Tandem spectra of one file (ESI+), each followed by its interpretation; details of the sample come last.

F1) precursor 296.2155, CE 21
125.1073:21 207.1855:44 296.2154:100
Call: C16H30N3S+ fits the precursor and fragments; [M+H]+ of C16H29N3S. Structure not assigned. Eluted at 18.7 min.
Peaks:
  125.1073: C7H13N2+
  207.1855: C13H23N2+ (C3H7NS lost)
  296.2154: C16H30N3S+ (precursor)

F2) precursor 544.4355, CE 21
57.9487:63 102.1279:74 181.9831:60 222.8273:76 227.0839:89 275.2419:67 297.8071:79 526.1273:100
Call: Not annotated. Eluted at 19.5 min.

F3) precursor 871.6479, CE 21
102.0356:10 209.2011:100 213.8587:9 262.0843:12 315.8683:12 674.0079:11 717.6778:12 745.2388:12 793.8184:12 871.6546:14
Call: No confident match or formula. Eluted at 19.8 min.

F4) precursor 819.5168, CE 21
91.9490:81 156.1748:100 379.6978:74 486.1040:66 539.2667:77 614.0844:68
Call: No annotation. Eluted at 20.3 min.

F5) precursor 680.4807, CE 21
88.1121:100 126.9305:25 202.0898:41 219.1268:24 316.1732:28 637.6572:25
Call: Ion formula C42H67NO4P+; adduct and structure open. This ion alone may not settle the call. Eluted at 20.5 min.

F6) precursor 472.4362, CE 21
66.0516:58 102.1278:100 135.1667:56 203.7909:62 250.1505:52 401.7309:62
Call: Not annotated. Eluted at 20.6 min.

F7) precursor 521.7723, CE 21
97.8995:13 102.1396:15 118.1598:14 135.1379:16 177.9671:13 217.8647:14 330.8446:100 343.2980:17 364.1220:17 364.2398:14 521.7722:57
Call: Not annotated. Eluted at 21.4 min.

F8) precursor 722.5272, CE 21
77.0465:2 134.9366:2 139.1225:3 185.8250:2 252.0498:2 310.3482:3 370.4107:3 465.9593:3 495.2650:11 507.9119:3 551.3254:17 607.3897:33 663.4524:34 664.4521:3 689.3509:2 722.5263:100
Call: Unknown. Eluted at 21.4 min.

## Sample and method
Source: Homo sapiens; human cytomegalovirus
MS platform: Thermo Orbitrap Exploris 240
Treatment: HCMV infection with vehicle (water)
Method: positive mode, reversed phase C18
Strain: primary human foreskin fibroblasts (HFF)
Time: 72 hours post infection
Material: cultured primary fibroblast cells
Sample: dna synthesis inhibtor: H20 Time
Dataset: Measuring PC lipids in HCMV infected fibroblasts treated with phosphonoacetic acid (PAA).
